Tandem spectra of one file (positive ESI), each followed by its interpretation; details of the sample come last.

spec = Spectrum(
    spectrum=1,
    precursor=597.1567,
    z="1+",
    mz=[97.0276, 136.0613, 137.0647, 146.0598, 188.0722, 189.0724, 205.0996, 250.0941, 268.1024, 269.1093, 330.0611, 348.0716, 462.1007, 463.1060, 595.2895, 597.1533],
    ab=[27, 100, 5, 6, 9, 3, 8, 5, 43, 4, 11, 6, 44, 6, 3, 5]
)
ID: C20H26N10O10P+; most likely C20H25N10O10P as [M+H]+. No structure assigned. Elutes at 1.3 min.
Annotated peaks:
- m/z 597.1533 C20H26N10O10P+ (precursor)
- m/z 205.0996 C9H18O3P+
Candidates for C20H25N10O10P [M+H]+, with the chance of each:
- 46% Nc1ncnc2c1ncn2C1OC(COP(=O)(O)OC2C(CO)OC(n3cnc4c(N)ncnc43)C2O)C(O)C1O
- 18% Nc1ncnc2c1ncn2C1OC(COP(=O)(O)OC2C(O)C(CO)OC2n2cnc3c(N)ncnc32)C(O)C1O
- 3% Nc1ncnc2c1ncn2C1OC(COP(=O)(O)OCC2OC(n3cnc4c(N)ncnc43)C(O)C2O)C(O)C1O
- 3% Nc1ncnc2c1ncn2C1OC(CO)C(OP(=O)(O)OC2C(CO)OC(n3cnc4c(N)ncnc43)C2O)C1O
- 30% other

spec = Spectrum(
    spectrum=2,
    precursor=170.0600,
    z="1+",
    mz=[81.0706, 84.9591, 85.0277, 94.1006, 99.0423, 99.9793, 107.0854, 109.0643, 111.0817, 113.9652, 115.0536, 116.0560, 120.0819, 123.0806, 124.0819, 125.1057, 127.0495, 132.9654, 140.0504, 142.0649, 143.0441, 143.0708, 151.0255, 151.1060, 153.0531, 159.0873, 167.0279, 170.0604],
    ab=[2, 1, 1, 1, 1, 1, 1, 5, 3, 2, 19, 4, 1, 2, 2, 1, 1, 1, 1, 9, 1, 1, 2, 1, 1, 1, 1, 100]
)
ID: C11H8NO+; most likely C11H7NO as [M+H]+. No structure assigned. Elutes at 1.3 min.
Annotated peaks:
- m/z 170.0604 C11H8NO+ (precursor)
- m/z 142.0649 C10H8N+ loss of CO
- m/z 140.0504 C10H6N+ loss of CH2O
- m/z 115.0536 C9H7+ loss of C2HNO

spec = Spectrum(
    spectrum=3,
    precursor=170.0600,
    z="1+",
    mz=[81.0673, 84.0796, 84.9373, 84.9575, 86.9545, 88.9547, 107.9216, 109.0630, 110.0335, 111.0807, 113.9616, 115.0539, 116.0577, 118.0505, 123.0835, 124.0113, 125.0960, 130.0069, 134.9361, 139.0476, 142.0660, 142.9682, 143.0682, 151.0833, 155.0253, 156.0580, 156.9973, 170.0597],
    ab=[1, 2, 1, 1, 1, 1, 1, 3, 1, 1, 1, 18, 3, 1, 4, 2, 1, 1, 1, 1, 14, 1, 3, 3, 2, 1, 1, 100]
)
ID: C11H8NO+; most likely C11H7NO as [M+H]+. No structure assigned. Elutes at 1.4 min.
Annotated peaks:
- m/z 170.0597 C11H8NO+ (precursor)
- m/z 142.0660 C10H8N+ loss of CO
- m/z 115.0539 C9H7+ loss of C2HNO

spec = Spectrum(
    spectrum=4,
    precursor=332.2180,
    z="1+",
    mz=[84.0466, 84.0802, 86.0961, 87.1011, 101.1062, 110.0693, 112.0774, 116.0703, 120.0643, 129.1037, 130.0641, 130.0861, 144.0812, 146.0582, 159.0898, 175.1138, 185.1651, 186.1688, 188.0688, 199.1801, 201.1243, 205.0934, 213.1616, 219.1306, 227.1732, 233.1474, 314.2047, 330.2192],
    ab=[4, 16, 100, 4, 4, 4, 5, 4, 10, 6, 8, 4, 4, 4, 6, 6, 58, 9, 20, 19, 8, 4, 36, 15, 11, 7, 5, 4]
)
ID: C15H30N3O5+; most likely C15H29N3O5 as [M+H]+. No structure assigned. Elutes at 1.4 min.
Annotated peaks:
- m/z 201.1243 C9H17N2O3+
- m/z 199.1801 C11H23N2O+
- m/z 185.1651 C10H21N2O+
- m/z 144.0812 C10H10N+
- m/z 130.0861 C6H12NO2+
- m/z 86.0961 C5H12N+
- m/z 84.0802 C5H10N+
Candidates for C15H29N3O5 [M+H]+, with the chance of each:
- 26% Ile-Val-Thr, CCC(C)C(N)C(=O)NC(C(=O)NC(C(=O)O)C(C)O)C(C)C
- 21% Leu-Val-Thr, CC(C)CC(N)C(=O)NC(C(=O)NC(C(=O)O)C(C)O)C(C)C
- 53% other

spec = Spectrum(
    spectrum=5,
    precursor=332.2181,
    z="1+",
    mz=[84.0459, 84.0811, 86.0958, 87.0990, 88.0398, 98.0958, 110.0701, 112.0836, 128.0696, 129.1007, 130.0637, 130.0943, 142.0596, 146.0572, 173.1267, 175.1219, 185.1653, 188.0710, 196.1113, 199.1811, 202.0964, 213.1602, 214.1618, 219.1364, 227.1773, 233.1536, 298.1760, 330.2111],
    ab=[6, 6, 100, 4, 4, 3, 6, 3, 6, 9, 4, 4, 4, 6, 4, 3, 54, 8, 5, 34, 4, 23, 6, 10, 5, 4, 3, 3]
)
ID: C15H30N3O5+; most likely C15H29N3O5 as [M+H]+. No structure assigned. Elutes at 1.4 min.
Annotated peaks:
- m/z 227.1773 C12H23N2O2+
- m/z 213.1602 C11H21N2O2+
- m/z 199.1811 C11H23N2O+
- m/z 185.1653 C10H21N2O+
- m/z 146.0572 C4H8N3O3+
- m/z 86.0958 C5H12N+
- m/z 84.0811 C5H10N+
Candidates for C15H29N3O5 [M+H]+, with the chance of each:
- 26% Ile-Val-Thr, CCC(C)C(N)C(=O)NC(C(=O)NC(C(=O)O)C(C)O)C(C)C
- 21% Leu-Val-Thr, CC(C)CC(N)C(=O)NC(C(=O)NC(C(=O)O)C(C)O)C(C)C
- 53% other

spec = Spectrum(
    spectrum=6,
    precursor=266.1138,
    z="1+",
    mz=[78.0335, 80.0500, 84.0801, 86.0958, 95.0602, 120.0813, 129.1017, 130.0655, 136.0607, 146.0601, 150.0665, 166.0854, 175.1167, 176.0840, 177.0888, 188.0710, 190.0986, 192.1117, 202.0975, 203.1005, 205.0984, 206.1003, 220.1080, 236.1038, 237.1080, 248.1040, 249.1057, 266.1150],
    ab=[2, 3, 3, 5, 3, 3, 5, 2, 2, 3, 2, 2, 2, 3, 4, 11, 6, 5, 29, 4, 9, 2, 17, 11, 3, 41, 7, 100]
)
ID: C12H16N3O4+; most likely C12H15N3O4 as [M+H]+. No structure assigned. Elutes at 1.4 min.
Annotated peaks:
- m/z 266.1150 C12H16N3O4+ (precursor)
- m/z 248.1040 C12H14N3O3+ loss of H2O
- m/z 236.1038 C11H14N3O3+ loss of CH2O
- m/z 220.1080 C11H14N3O2+ loss of CH2O2
- m/z 205.0984 C11H13N2O2+ loss of CH3NO2
- m/z 202.0975 C11H12N3O+ loss of CH2O2 + H2O
- m/z 190.0986 C10H12N3O+ loss of C2H4O3
- m/z 188.0710 C11H10NO2+ loss of CH6N2O2
- m/z 150.0665 C7H8N3O+
- m/z 146.0601 C9H8NO+
- m/z 136.0607 C4H10NO4+
- m/z 130.0655 C9H8N+
- m/z 129.1017 C6H13N2O+
- m/z 120.0813 C8H10N+
- m/z 95.0602 C5H7N2+
- m/z 86.0958 C5H12N+
- m/z 84.0801 C5H10N+
- m/z 80.0500 C5H6N+
- m/z 78.0335 C5H4N+

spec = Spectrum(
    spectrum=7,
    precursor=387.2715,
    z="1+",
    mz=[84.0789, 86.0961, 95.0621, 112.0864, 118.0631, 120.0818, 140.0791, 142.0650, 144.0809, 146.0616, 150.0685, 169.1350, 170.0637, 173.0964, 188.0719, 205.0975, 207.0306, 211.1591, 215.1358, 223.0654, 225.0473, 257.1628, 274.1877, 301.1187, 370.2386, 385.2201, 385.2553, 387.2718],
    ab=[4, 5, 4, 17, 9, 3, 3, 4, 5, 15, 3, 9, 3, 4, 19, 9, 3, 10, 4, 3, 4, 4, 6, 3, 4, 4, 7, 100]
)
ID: C17H35N6O4+; most likely C17H34N6O4 as [M+H]+. No structure assigned. Class: Polypeptides. Elutes at 1.4 min.
Annotated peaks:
- m/z 387.2718 C17H35N6O4+ (precursor)
- m/z 274.1877 C11H24N5O3+
- m/z 205.0975 C11H13N2O2+
- m/z 188.0719 C11H10NO2+
- m/z 173.0964 C12H13O+
- m/z 150.0685 C9H10O2+•
- m/z 144.0809 C10H10N+
- m/z 142.0650 C10H8N+
- m/z 120.0818 C8H10N+
- m/z 112.0864 C5H10N3+
- m/z 86.0961 C5H12N+

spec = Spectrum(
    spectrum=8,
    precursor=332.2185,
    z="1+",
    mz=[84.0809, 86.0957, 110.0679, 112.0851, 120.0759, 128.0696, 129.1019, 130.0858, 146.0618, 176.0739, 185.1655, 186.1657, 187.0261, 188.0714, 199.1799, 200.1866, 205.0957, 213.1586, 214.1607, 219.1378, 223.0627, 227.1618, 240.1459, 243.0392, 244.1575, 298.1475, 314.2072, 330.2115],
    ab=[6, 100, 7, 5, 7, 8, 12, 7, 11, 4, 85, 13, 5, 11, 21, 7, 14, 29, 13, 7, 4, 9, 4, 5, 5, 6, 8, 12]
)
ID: C15H30N3O5+; most likely C15H29N3O5 as [M+H]+. No structure assigned. Elutes at 1.4 min.
Annotated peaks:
- m/z 314.2072 C15H28N3O4+ loss of H2O
- m/z 219.1378 C14H19O2+
- m/z 199.1799 C11H23N2O+
- m/z 185.1655 C10H21N2O+
- m/z 130.0858 C6H12NO2+
- m/z 129.1019 C6H13N2O+
- m/z 86.0957 C5H12N+
- m/z 84.0809 C5H10N+

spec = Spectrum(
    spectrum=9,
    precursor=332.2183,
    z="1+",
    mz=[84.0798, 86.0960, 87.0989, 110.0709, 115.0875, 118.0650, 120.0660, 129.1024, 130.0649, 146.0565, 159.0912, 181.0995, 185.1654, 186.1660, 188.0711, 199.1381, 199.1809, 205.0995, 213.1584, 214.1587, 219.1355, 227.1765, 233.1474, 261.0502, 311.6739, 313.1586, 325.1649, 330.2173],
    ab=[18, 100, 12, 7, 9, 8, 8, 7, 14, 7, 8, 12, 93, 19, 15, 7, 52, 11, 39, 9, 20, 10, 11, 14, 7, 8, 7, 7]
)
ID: C15H30N3O5+; most likely C15H29N3O5 as [M+H]+. No structure assigned. Elutes at 1.4 min.
Annotated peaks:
- m/z 227.1765 C12H23N2O2+
- m/z 219.1355 C9H19N2O4+
- m/z 199.1809 C11H23N2O+
- m/z 185.1654 C10H21N2O+
- m/z 159.0912 C10H11N2+
- m/z 146.0565 C4H8N3O3+
- m/z 130.0649 C9H8N+
- m/z 129.1024 C6H13N2O+
- m/z 120.0660 C4H10NO3+
- m/z 118.0650 C8H8N+
- m/z 115.0875 C5H11N2O+
- m/z 110.0709 C5H8N3+
- m/z 86.0960 C5H12N+
Candidates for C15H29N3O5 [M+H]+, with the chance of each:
- 26% Ile-Val-Thr, CCC(C)C(N)C(=O)NC(C(=O)NC(C(=O)O)C(C)O)C(C)C
- 21% Leu-Val-Thr, CC(C)CC(N)C(=O)NC(C(=O)NC(C(=O)O)C(C)O)C(C)C
- 53% other

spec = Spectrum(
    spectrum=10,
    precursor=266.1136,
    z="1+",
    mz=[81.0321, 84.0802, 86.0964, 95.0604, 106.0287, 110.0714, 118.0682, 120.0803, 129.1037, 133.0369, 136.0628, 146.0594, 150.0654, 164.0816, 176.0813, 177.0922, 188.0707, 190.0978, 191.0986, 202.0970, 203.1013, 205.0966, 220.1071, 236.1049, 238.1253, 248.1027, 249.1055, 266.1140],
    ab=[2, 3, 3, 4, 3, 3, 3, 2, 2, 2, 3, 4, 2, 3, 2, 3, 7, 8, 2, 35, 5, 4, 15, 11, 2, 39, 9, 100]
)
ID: C12H16N3O4+; most likely C12H15N3O4 as [M+H]+. No structure assigned. Elutes at 1.4 min.
Annotated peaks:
- m/z 266.1140 C12H16N3O4+ (precursor)
- m/z 248.1027 C12H14N3O3+ loss of H2O
- m/z 236.1049 C11H14N3O3+ loss of CH2O
- m/z 220.1071 C11H14N3O2+ loss of CH2O2
- m/z 205.0966 C11H13N2O2+ loss of CH3NO2
- m/z 202.0970 C11H12N3O+ loss of CH2O2 + H2O
- m/z 190.0978 C10H12N3O+ loss of C2H4O3
- m/z 188.0707 C11H10NO2+ loss of CH6N2O2
- m/z 177.0922 C11H13O2+ loss of CH3N3O2
- m/z 176.0813 C9H10N3O+ loss of C3H6O3
- m/z 164.0816 C8H10N3O+
- m/z 146.0594 C9H8NO+
- m/z 120.0803 C8H10N+
- m/z 110.0714 C5H8N3+
- m/z 106.0287 C6H4NO+
- m/z 95.0604 C5H7N2+
- m/z 86.0964 C5H12N+
- m/z 84.0802 C5H10N+

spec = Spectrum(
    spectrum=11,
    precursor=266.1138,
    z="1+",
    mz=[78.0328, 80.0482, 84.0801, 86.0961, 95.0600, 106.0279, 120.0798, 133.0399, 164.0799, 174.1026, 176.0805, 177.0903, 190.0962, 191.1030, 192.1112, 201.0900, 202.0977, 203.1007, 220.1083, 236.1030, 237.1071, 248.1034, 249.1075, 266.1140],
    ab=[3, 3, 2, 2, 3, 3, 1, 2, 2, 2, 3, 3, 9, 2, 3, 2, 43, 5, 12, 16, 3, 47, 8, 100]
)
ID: C12H16N3O4+; most likely C12H15N3O4 as [M+H]+. No structure assigned. Elutes at 2.0 min.
Annotated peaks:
- m/z 266.1140 C12H16N3O4+ (precursor)
- m/z 248.1034 C12H14N3O3+ loss of H2O
- m/z 236.1030 C11H14N3O3+ loss of CH2O
- m/z 220.1083 C11H14N3O2+ loss of CH2O2
- m/z 202.0977 C11H12N3O+ loss of CH2O2 + H2O
- m/z 174.1026 C10H12N3+ loss of C2H4O4
- m/z 106.0279 C6H4NO+
- m/z 95.0600 C5H7N2+
- m/z 86.0961 C5H12N+

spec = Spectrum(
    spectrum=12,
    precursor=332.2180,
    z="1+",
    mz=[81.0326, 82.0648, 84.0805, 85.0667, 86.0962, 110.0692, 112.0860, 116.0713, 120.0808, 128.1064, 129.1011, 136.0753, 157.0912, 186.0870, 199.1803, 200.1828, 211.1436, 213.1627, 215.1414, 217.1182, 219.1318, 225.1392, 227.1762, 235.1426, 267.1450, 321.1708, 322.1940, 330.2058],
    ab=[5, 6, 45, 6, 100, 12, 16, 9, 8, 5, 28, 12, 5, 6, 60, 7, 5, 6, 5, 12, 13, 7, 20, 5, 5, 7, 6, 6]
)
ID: C15H30N3O5+; most likely C15H29N3O5 as [M+H]+. No structure assigned. Elutes at 2.1 min.
Annotated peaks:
- m/z 227.1762 C12H23N2O2+
- m/z 217.1182 C9H17N2O4+
- m/z 211.1436 C11H19N2O2+
- m/z 199.1803 C11H23N2O+
- m/z 186.0870 C7H12N3O3+
- m/z 136.0753 C8H10NO+
- m/z 128.1064 C7H14NO+
- m/z 120.0808 C8H10N+
- m/z 116.0713 C5H10NO2+
- m/z 86.0962 C5H12N+
- m/z 84.0805 C5H10N+
- m/z 82.0648 C5H8N+

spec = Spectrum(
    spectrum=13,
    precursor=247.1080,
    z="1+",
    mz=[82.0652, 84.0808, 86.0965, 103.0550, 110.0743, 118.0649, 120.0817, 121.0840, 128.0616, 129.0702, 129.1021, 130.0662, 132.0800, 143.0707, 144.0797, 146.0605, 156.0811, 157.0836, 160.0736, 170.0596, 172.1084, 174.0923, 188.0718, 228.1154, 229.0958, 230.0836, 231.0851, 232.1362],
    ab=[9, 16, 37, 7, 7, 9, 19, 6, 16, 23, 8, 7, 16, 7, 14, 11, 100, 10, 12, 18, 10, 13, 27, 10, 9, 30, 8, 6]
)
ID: C13H15N2O3+; most likely C13H14N2O3 as [M+H]+. No structure assigned. Elutes at 2.1 min.
Annotated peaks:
- m/z 188.0718 C11H10NO2+ loss of C2H5NO
- m/z 174.0923 C11H12NO+ loss of C2H3NO2
- m/z 170.0596 C11H8NO+ loss of C2H7NO2
- m/z 156.0811 C11H10N+ loss of C2H5NO3
- m/z 146.0605 C9H8NO+
- m/z 143.0707 C7H11O3+
- m/z 132.0800 C9H10N+
- m/z 130.0662 C9H8N+
- m/z 129.0702 C10H9+
- m/z 128.0616 C10H8+•
- m/z 120.0817 C8H10N+
- m/z 118.0649 C8H8N+
- m/z 103.0550 C8H7+
- m/z 84.0808 C5H10N+
- m/z 82.0652 C5H8N+
Candidates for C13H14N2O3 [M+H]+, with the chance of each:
- 43% O=C(O)C1Cc2c([nH]c3ccccc23)C(CO)N1
- 4% 2-amino-5-(1H-indol-3-yl)-4-oxopentanoic acid, NC(CC(=O)Cc1c[nH]c2ccccc12)C(=O)O
- 53% other

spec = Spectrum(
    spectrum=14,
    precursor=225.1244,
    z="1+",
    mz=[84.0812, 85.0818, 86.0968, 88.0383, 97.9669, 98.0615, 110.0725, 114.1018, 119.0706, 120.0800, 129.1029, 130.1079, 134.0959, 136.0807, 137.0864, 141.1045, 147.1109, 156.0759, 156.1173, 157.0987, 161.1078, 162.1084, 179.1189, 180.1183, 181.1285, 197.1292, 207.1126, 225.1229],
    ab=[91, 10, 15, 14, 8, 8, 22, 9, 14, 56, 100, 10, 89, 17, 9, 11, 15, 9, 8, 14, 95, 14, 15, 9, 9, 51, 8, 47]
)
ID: C11H17N2O3+; most likely C11H16N2O3 as [M+H]+. No structure assigned. Class: Carboxylic acids and derivatives. Elutes at 2.1 min.
Annotated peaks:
- m/z 225.1229 C11H17N2O3+ (precursor)
- m/z 207.1126 C11H15N2O2+ loss of H2O
- m/z 197.1292 C10H17N2O2+ loss of CO
- m/z 179.1189 C10H15N2O+ loss of CH2O2
- m/z 161.1078 C10H13N2+ loss of CH2O2 + H2O
- m/z 134.0959 C9H12N+ loss of C2H5NO3
- m/z 129.1029 C6H13N2O+ loss of C5H4O2
- m/z 120.0800 C8H10N+
- m/z 119.0706 C5H11O3+
- m/z 86.0968 C5H12N+
- m/z 84.0812 C5H10N+

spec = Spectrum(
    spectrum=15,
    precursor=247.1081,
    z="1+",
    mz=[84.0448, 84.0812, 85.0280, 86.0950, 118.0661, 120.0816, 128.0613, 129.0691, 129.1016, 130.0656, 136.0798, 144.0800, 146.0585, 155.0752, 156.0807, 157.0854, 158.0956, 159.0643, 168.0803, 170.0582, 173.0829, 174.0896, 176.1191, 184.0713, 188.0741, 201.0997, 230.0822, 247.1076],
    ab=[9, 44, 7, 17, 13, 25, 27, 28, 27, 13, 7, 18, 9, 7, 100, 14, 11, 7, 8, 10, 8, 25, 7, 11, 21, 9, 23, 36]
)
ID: C13H15N2O3+; most likely C13H14N2O3 as [M+H]+. No structure assigned. Elutes at 2.1 min.
Annotated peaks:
- m/z 247.1076 C13H15N2O3+ (precursor)
- m/z 230.0822 C13H12NO3+ loss of NH3
- m/z 168.0803 C12H10N+ loss of CH5NO3
- m/z 156.0807 C11H10N+ loss of C2H5NO3
- m/z 130.0656 C9H8N+
- m/z 129.0691 C10H9+
- m/z 128.0613 C10H8+•
- m/z 120.0816 C8H10N+
- m/z 118.0661 C8H8N+
- m/z 85.0280 C4H5O2+
- m/z 84.0812 C5H10N+
- m/z 84.0448 C4H6NO+
Candidates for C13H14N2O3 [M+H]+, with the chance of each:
- 50% O=C(O)C1Cc2c([nH]c3ccccc23)C(CO)N1
- 4% O=C(O)C1Cc2c([nH]c3ccccc23)CN1CO
- 3% N-Acetyltryptophan, CC(=O)NC(Cc1c[nH]c2ccccc12)C(=O)O
- 43% other

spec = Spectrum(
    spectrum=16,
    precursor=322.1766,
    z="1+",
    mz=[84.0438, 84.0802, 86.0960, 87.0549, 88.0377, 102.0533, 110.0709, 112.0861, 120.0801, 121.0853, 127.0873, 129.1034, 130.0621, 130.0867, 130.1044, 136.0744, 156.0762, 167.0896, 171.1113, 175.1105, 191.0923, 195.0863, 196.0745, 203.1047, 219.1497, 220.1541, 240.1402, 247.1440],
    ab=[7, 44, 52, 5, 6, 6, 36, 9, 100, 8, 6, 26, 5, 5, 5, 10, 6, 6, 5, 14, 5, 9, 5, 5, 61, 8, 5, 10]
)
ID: C16H24N3O4+; most likely C16H23N3O4 as [M+H]+. No structure assigned. Elutes at 2.2 min.
Annotated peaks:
- m/z 247.1440 C14H19N2O2+ loss of C2H5NO2
- m/z 219.1497 C13H19N2O+
- m/z 175.1105 C10H13N3+•
- m/z 156.0762 C6H10N3O2+
- m/z 130.0867 C6H12NO2+
- m/z 130.0621 C4H8N3O2+
- m/z 129.1034 C6H13N2O+
- m/z 127.0873 C6H11N2O+
- m/z 120.0801 C8H10N+
- m/z 112.0861 C5H10N3+
- m/z 110.0709 C5H8N3+
- m/z 87.0549 C3H7N2O+
- m/z 86.0960 C5H12N+
- m/z 84.0802 C5H10N+
- m/z 84.0438 C4H6NO+
Candidates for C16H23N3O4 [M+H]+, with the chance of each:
- 17% Phe-Val-Gly, CC(C)C(NC(=O)C(N)Cc1ccccc1)C(=O)NCC(=O)O
- 8% Val-Phe-Gly, CC(C)C(N)C(=O)NC(Cc1ccccc1)C(=O)NCC(=O)O
- 4% Phe-Gly-Val, CC(C)C(NC(=O)CNC(=O)C(N)Cc1ccccc1)C(=O)O
- 71% other

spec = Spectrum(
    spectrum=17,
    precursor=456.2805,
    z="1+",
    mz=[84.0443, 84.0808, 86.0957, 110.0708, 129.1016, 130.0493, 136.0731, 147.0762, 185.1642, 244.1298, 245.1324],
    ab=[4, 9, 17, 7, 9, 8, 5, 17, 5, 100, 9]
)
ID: The ion is C21H38N5O6+. Elutes at 2.2 min.
Annotated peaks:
- m/z 244.1298 C10H18N3O4+
- m/z 147.0762 C5H11N2O3+
- m/z 130.0493 C5H8NO3+
- m/z 129.1016 C6H13N2O+
- m/z 110.0708 C5H8N3+
- m/z 86.0957 C5H12N+
- m/z 84.0808 C5H10N+

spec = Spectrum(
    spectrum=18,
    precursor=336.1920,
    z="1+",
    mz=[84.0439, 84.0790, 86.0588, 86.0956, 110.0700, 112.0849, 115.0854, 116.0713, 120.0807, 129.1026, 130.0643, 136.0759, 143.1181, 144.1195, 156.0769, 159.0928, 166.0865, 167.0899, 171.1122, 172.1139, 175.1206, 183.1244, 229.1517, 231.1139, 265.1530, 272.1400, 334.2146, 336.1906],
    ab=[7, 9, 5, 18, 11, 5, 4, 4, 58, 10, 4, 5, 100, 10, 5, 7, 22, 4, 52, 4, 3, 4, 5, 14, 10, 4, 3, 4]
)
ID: C17H26N3O4+; most likely C17H25N3O4 as [M+H]+. No structure assigned. Elutes at 2.5 min.
Annotated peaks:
- m/z 336.1906 C17H26N3O4+ (precursor)
- m/z 272.1400 C15H18N3O2+ loss of C2H8O2
- m/z 231.1139 C13H15N2O2+
- m/z 171.1122 C8H15N2O2+
- m/z 166.0865 C9H12NO2+
- m/z 159.0928 C10H11N2+
- m/z 156.0769 C6H10N3O2+
- m/z 143.1181 C7H15N2O+
- m/z 136.0759 C8H10NO+
- m/z 129.1026 C6H13N2O+
- m/z 120.0807 C8H10N+
- m/z 116.0713 C5H10NO2+
- m/z 86.0956 C5H12N+
- m/z 84.0439 C4H6NO+
Candidates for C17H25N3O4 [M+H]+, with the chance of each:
- 19% Gly-Leu-Phe, CC(C)CC(NC(=O)CN)C(=O)NC(Cc1ccccc1)C(=O)O
- 5% Leu-Gly-Phe, CC(C)CC(N)C(=O)NCC(=O)NC(Cc1ccccc1)C(=O)O
- 4% Val-Ala-Phe, CC(NC(=O)C(N)C(C)C)C(=O)NC(Cc1ccccc1)C(=O)O
- 72% other

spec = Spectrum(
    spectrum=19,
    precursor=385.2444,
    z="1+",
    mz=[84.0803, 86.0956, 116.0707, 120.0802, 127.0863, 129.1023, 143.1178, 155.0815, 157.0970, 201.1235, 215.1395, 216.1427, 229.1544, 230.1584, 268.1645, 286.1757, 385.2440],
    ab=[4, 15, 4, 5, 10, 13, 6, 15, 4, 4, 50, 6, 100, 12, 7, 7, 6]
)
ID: C18H33N4O5+; most likely C18H32N4O5 as [M+H]+. No structure assigned. Elutes at 2.5 min.
Annotated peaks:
- m/z 385.2440 C18H33N4O5+ (precursor)
- m/z 286.1757 C13H24N3O4+ loss of C5H9NO
- m/z 268.1645 C13H22N3O3+
- m/z 229.1544 C11H21N2O3+
- m/z 215.1395 C10H19N2O3+
- m/z 155.0815 C7H11N2O2+
- m/z 143.1178 C7H15N2O+
- m/z 129.1023 C6H13N2O+
- m/z 127.0863 C6H11N2O+
- m/z 120.0802 C8H10N+
- m/z 86.0956 C5H12N+
- m/z 84.0803 C5H10N+
Candidates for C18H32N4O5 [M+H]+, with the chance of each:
- 6% CC(C)CC(NC(=O)C1CCCN1C(=O)CNC(=O)C(N)C(C)C)C(=O)O (in silico)
- 5% CCC(C)C(NC(=O)C1CCCN1C(=O)CNC(=O)C(N)C(C)C)C(=O)O (in silico)
- 89% other

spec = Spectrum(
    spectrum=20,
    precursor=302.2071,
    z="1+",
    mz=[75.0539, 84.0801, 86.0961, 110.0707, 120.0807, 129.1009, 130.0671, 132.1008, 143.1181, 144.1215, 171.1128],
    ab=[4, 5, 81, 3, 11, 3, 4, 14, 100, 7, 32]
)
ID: C14H28N3O4+; most likely C14H27N3O4 as [M+H]+. No structure assigned. Elutes at 2.6 min.
Annotated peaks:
- m/z 171.1128 C8H15N2O2+
- m/z 143.1181 C7H15N2O+
- m/z 120.0807 C8H10N+
- m/z 86.0961 C5H12N+
- m/z 84.0801 C5H10N+
Candidates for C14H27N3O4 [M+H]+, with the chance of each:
- 17% Gly-Ile-Ile, CCC(C)C(NC(=O)C(NC(=O)CN)C(C)CC)C(=O)O
- 5% Gly-Leu-Ile, CCC(C)C(NC(=O)C(CC(C)C)NC(=O)CN)C(=O)O
- 4% Gly-Ile-Leu, CCC(C)C(NC(=O)CN)C(=O)NC(CC(C)C)C(=O)O
- 74% other

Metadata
Organism or sample type: Eggerthella lenta
Acquired on: maXis
Preparation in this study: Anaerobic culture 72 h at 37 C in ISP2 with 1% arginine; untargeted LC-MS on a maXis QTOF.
Time: 72 h
Medium: ISP2 with 1% arginine
Method: maXis
Setting: anaerobic, 37 C
Strain: 326I6NA
Study: UCSF E lenta cultures of 30 isolates
Tags: culture
